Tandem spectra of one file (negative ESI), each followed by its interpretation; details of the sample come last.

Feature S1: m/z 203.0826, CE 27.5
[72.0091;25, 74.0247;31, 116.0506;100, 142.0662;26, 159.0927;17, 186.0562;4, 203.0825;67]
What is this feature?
Putatively Tryptophan (C11H12N2O2, [M-H]-): [nH]1cc(CC(N)C(=O)O)c2ccccc12. Class: Organoheterocyclic compounds > Indoles and derivatives.
Peak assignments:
- m/z 72.0091 C2H2NO2-
- m/z 74.0247 C2H4NO2- glycinate
- m/z 116.0506 C8H6N- (loss of C3H5NO2)
- m/z 142.0662 C10H8N- (loss of CH3NO2)
- m/z 159.0927 C10H11N2- (loss of CO2)
- m/z 186.0562 C11H8NO2- (loss of NH3)
- m/z 203.0825 precursor

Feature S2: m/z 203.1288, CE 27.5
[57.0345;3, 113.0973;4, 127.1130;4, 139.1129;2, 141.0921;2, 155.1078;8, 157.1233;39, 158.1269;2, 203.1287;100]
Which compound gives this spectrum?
The ion is C10H19O4-. (p = 1.00).
Peak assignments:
- m/z 57.0345 C3H5O-
- m/z 113.0973 C7H13O- (loss of C3H6O3)
- m/z 127.1130 C8H15O- (loss of C2H4O3)
- m/z 139.1129 C9H15O- (loss of CH2O2 + H2O)
- m/z 141.0921 C8H13O2- (loss of C2H6O2)
- m/z 155.1078 C9H15O2- (loss of CH4O2)
- m/z 157.1233 C9H17O2- (loss of CH2O2)
- m/z 203.1287 precursor

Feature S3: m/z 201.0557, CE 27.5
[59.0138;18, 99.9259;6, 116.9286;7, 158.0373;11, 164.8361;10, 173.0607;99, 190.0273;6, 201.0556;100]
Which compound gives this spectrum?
Likely formula C12H10O3 ([M-H]-, ion C12H9O3-). Class: Naphthalenes. (p = 0.95).
Peak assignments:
- m/z 59.0138 C2H3O2-
- m/z 158.0373 C10H6O2-•
- m/z 173.0607 C11H9O2- (loss of CO)
- m/z 201.0556 precursor

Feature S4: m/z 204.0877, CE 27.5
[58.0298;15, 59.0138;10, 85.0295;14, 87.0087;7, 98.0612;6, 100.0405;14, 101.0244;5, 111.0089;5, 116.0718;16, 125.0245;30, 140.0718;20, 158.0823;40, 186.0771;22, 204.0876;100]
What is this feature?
The ion is C8H14NO5-. (p = 0.99).
Peak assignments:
- m/z 58.0298 C2H4NO-
- m/z 59.0138 C2H3O2-
- m/z 85.0295 C4H5O2-
- m/z 87.0087 C3H3O3-
- m/z 98.0612 C5H8NO-
- m/z 100.0405 C4H6NO2-
- m/z 101.0244 C4H5O3-
- m/z 111.0089 C5H3O3- (loss of C3H11NO2)
- m/z 116.0718 C5H10NO2- (loss of C3H4O3)
- m/z 125.0245 C6H5O3- (loss of C2H9NO2)
- m/z 140.0718 C7H10NO2- (loss of CH2O2 + H2O)
- m/z 158.0823 C7H12NO3- (loss of CH2O2)
- m/z 186.0771 C8H12NO4- (loss of H2O)
- m/z 204.0876 precursor

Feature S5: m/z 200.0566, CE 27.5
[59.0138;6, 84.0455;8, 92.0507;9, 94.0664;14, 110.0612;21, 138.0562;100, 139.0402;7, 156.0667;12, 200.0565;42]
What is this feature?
Likely formula C8H11NO5 ([M-H]-, ion C8H10NO5-). Class: Carboxylic acids and derivatives. (p = 0.97).
Peak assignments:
- m/z 59.0138 C2H3O2-
- m/z 84.0455 C4H6NO-
- m/z 92.0507 C6H6N-
- m/z 94.0664 C6H8N-
- m/z 110.0612 C6H8NO- (loss of C2H2O4)
- m/z 138.0562 C7H8NO2- (loss of CH2O3)
- m/z 139.0402 C7H7O3- (loss of CH3NO2)
- m/z 156.0667 C7H10NO3- (loss of CO2)
- m/z 200.0565 precursor

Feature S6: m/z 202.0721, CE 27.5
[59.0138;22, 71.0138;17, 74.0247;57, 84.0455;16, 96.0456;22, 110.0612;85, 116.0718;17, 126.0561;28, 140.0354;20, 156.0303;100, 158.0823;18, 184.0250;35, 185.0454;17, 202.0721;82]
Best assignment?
The ion is C8H12NO5-. (p = 0.99).
Peak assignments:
- m/z 59.0138 C2H3O2-
- m/z 71.0138 C3H3O2-
- m/z 74.0247 C2H4NO2-
- m/z 84.0455 C4H6NO-
- m/z 96.0456 C5H6NO-
- m/z 110.0612 C6H8NO- (loss of C2H4O4)
- m/z 116.0718 C5H10NO2- (loss of C3H2O3)
- m/z 126.0561 C6H8NO2- (loss of C2H4O3)
- m/z 140.0354 C6H6NO3- (loss of C2H6O2)
- m/z 156.0303 C6H6NO4- (loss of C2H6O)
- m/z 158.0823 C7H12NO3- (loss of CO2)
- m/z 185.0454 C8H9O5- (loss of NH3)
- m/z 202.0721 precursor

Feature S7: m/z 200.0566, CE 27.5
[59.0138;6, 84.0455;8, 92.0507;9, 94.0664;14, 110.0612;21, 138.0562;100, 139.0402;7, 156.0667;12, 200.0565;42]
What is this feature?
Likely formula C8H11NO5 ([M-H]-, ion C8H10NO5-). Class: Carboxylic acids and derivatives. (p = 0.97).
Peak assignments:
- m/z 59.0138 C2H3O2-
- m/z 84.0455 C4H6NO-
- m/z 92.0507 C6H6N-
- m/z 94.0664 C6H8N-
- m/z 110.0612 C6H8NO- (loss of C2H2O4)
- m/z 138.0562 C7H8NO2- (loss of CH2O3)
- m/z 139.0402 C7H7O3- (loss of CH3NO2)
- m/z 156.0667 C7H10NO3- (loss of CO2)
- m/z 200.0565 precursor

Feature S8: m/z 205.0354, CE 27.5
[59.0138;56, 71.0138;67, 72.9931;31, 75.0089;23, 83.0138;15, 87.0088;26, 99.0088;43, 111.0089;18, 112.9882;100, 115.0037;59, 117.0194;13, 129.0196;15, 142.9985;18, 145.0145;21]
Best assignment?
The ion is C7H9O7-. (p = 1.00).
Peak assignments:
- m/z 59.0138 C2H3O2-
- m/z 71.0138 C3H3O2-
- m/z 72.9931 C2HO3-
- m/z 75.0089 C2H3O3-
- m/z 83.0138 C4H3O2-
- m/z 87.0088 C3H3O3-
- m/z 99.0088 C4H3O3-
- m/z 111.0089 C5H3O3- (loss of C2H6O4)
- m/z 112.9882 C4HO4- (loss of C3H8O3)
- m/z 115.0037 C4H3O4- (loss of C3H6O3)
- m/z 117.0194 C4H5O4- (loss of C3H4O3)
- m/z 129.0196 C5H5O4- (loss of C2H4O3)
- m/z 142.9985 C5H3O5- (loss of C2H6O2)
- m/z 145.0145 C5H5O5- (loss of C2H4O2)

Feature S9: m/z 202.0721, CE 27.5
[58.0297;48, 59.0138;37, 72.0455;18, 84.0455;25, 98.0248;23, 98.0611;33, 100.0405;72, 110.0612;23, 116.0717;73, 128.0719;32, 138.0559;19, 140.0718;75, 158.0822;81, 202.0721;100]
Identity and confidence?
The ion is C8H12NO5-. (p = 0.99).
Peak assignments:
- m/z 58.0297 C2H4NO-
- m/z 59.0138 C2H3O2-
- m/z 72.0455 C3H6NO-
- m/z 84.0455 C4H6NO-
- m/z 98.0248 C4H4NO2-
- m/z 98.0611 C5H8NO-
- m/z 100.0405 C4H6NO2-
- m/z 110.0612 C6H8NO- (loss of C2H4O4)
- m/z 116.0717 C5H10NO2- (loss of C3H2O3)
- m/z 128.0719 C6H10NO2- (loss of C2H2O3)
- m/z 138.0559 C7H8NO2- (loss of CH2O2 + H2O)
- m/z 140.0718 C7H10NO2- (loss of CH2O3)
- m/z 158.0822 C7H12NO3- (loss of CO2)
- m/z 202.0721 precursor

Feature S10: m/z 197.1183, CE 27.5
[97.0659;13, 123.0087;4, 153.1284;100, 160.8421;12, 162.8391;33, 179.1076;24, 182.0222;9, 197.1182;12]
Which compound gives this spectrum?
The ion is C11H17O3-. (p = 1.00).
Peak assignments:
- m/z 97.0659 C6H9O-
- m/z 153.1284 C10H17O- (loss of CO2)
- m/z 179.1076 C11H15O2- (loss of H2O)
- m/z 197.1182 precursor

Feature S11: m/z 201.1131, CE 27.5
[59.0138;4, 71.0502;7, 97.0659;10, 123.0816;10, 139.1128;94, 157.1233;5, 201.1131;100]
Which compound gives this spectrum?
Likely formula C10H18O4 ([M-H]-, ion C10H17O4-). Class: Fatty Acyls. (p = 0.98).
Peak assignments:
- m/z 59.0138 C2H3O2-
- m/z 71.0502 C4H7O-
- m/z 97.0659 C6H9O-
- m/z 123.0816 C8H11O- (loss of C2H6O3)
- m/z 139.1128 C9H15O- (loss of CH2O3)
- m/z 157.1233 C9H17O2- (loss of CO2)
- m/z 201.1131 precursor

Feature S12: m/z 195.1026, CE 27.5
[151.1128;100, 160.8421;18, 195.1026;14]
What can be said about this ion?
Likely formula C11H16O3 ([M-H]-, ion C11H15O3-). (p = 0.96).
Peak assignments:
- m/z 151.1128 C10H15O- (loss of CO2)
- m/z 195.1026 precursor

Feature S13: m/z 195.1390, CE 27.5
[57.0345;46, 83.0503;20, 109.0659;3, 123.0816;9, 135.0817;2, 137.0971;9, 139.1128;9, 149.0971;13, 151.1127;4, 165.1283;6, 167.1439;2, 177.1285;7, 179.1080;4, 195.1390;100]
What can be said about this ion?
The ion is C12H19O2-. (p = 1.00).
Peak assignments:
- m/z 57.0345 C3H5O-
- m/z 83.0503 C5H7O-
- m/z 109.0659 C7H9O- (loss of C5H10O)
- m/z 123.0816 C8H11O- (loss of C4H8O)
- m/z 135.0817 C9H11O- (loss of C3H8O)
- m/z 137.0971 C9H13O- (loss of C3H6O)
- m/z 139.1128 C9H15O- (loss of C3H4O)
- m/z 149.0971 C10H13O- (loss of C2H6O)
- m/z 151.1127 C10H15O- (loss of C2H4O)
- m/z 165.1283 C11H17O- (loss of CH2O)
- m/z 167.1439 C11H19O- (loss of CO)
- m/z 177.1285 C12H17O- (loss of H2O)
- m/z 179.1080 C11H15O2- (loss of CH4)
- m/z 195.1390 precursor

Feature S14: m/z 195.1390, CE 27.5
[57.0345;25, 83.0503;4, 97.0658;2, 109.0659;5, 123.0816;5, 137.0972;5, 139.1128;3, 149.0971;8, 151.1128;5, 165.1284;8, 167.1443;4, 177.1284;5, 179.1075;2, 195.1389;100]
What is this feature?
The ion is C12H19O2-. (p = 1.00).
Peak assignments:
- m/z 57.0345 C3H5O-
- m/z 83.0503 C5H7O-
- m/z 97.0658 C6H9O- (loss of C6H10O)
- m/z 109.0659 C7H9O- (loss of C5H10O)
- m/z 123.0816 C8H11O- (loss of C4H8O)
- m/z 137.0972 C9H13O- (loss of C3H6O)
- m/z 139.1128 C9H15O- (loss of C3H4O)
- m/z 149.0971 C10H13O- (loss of C2H6O)
- m/z 151.1128 C10H15O- (loss of C2H4O)
- m/z 165.1284 C11H17O- (loss of CH2O)
- m/z 167.1443 C11H19O- (loss of CO)
- m/z 177.1284 C12H17O- (loss of H2O)
- m/z 179.1075 C11H15O2- (loss of CH4)
- m/z 195.1389 precursor

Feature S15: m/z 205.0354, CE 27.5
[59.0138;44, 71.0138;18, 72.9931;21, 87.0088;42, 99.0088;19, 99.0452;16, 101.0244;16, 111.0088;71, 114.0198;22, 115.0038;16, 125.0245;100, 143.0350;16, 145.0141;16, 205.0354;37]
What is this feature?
The ion is C7H9O7-. (p = 1.00).
Peak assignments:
- m/z 59.0138 C2H3O2-
- m/z 71.0138 C3H3O2-
- m/z 72.9931 C2HO3-
- m/z 87.0088 C3H3O3-
- m/z 99.0088 C4H3O3-
- m/z 99.0452 C5H7O2-
- m/z 101.0244 C4H5O3-
- m/z 111.0088 C5H3O3- (loss of C2H6O4)
- m/z 115.0038 C4H3O4- (loss of C3H6O3)
- m/z 125.0245 C6H5O3- (loss of CH4O4)
- m/z 143.0350 C6H7O4- (loss of CH2O3)
- m/z 145.0141 C5H5O5- (loss of C2H4O2)
- m/z 205.0354 precursor

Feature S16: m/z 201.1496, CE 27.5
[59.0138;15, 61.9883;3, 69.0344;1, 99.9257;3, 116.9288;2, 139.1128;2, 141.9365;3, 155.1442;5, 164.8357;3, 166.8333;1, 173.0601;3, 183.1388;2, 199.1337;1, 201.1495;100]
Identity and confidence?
The ion is C11H21O3-. (p = 0.95).
Peak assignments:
- m/z 59.0138 C2H3O2-
- m/z 69.0344 C4H5O-
- m/z 139.1128 C9H15O- (loss of C2H6O2)
- m/z 155.1442 C10H19O- (loss of CH2O2)
- m/z 183.1388 C11H19O2- (loss of H2O)
- m/z 201.1495 precursor

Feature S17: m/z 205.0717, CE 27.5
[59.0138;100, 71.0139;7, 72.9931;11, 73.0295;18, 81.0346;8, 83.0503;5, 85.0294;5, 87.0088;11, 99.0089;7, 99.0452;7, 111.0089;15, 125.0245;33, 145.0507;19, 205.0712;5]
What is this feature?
The ion is C8H13O6-. (p = 0.99).
Peak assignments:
- m/z 59.0138 C2H3O2-
- m/z 71.0139 C3H3O2-
- m/z 72.9931 C2HO3-
- m/z 73.0295 C3H5O2-
- m/z 81.0346 C5H5O-
- m/z 83.0503 C5H7O-
- m/z 85.0294 C4H5O2-
- m/z 87.0088 C3H3O3-
- m/z 99.0089 C4H3O3-
- m/z 99.0452 C5H7O2-
- m/z 111.0089 C5H3O3- (loss of C3H10O3)
- m/z 125.0245 C6H5O3- (loss of C2H8O3)
- m/z 145.0507 C6H9O4- (loss of C2H4O2)
- m/z 205.0712 precursor

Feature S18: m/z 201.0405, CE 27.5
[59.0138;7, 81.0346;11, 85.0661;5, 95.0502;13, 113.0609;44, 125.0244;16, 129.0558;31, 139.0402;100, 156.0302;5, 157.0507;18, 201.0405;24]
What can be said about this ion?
Likely formula C8H10O6 ([M-H]-, ion C8H9O6-). (p = 0.95).
Peak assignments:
- m/z 59.0138 C2H3O2-
- m/z 81.0346 C5H5O-
- m/z 85.0661 C5H9O-
- m/z 95.0502 C6H7O-
- m/z 113.0609 C6H9O2- (loss of C2O4)
- m/z 125.0244 C6H5O3- (loss of C2H4O3)
- m/z 129.0558 C6H9O3- (loss of C2O3)
- m/z 139.0402 C7H7O3- (loss of CH2O3)
- m/z 157.0507 C7H9O4- (loss of CO2)
- m/z 201.0405 precursor

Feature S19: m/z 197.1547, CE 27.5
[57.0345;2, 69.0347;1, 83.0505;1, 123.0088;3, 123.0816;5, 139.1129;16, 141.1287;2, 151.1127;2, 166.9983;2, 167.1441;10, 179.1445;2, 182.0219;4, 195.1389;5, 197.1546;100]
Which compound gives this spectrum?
Likely formula C12H22O2 ([M-H]-, ion C12H21O2-). (p = 0.98).
Structure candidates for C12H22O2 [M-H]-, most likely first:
- 12-hydroxydodec-2-enal, O=CC=CCCCCCCCCCO: 10%
- 5-(4-hydroxybutan-2-yl)-2-methylcyclohexane-1-carbaldehyde, CC1CCC(C(C)CCO)CC1C=O: 5%
- not listed: 85%
Peak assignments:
- m/z 57.0345 C3H5O-
- m/z 69.0347 C4H5O-
- m/z 83.0505 C5H7O-
- m/z 123.0816 C8H11O- (loss of C4H10O)
- m/z 139.1129 C9H15O- (loss of C3H6O)
- m/z 141.1287 C9H17O- (loss of C3H4O)
- m/z 151.1127 C10H15O- (loss of C2H6O)
- m/z 167.1441 C11H19O- (loss of CH2O)
- m/z 179.1445 C12H19O- (loss of H2O)
- m/z 197.1546 precursor

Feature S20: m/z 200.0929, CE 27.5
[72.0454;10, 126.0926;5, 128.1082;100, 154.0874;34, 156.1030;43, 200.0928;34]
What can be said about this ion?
The ion is C9H14NO4-. (p = 1.00).
Peak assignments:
- m/z 72.0454 C3H6NO-
- m/z 126.0926 C7H12NO- (loss of C2H2O3)
- m/z 128.1082 C7H14NO- (loss of C2O3)
- m/z 154.0874 C8H12NO2- (loss of CH2O2)
- m/z 156.1030 C8H14NO2- (loss of CO2)
- m/z 200.0928 precursor

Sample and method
Study organism: Zanthoxylum armatum
Instrument: Q Exactive
Study: Reference metabolome of Zanthoxylum armatum, several tissues, redundant spectra removed
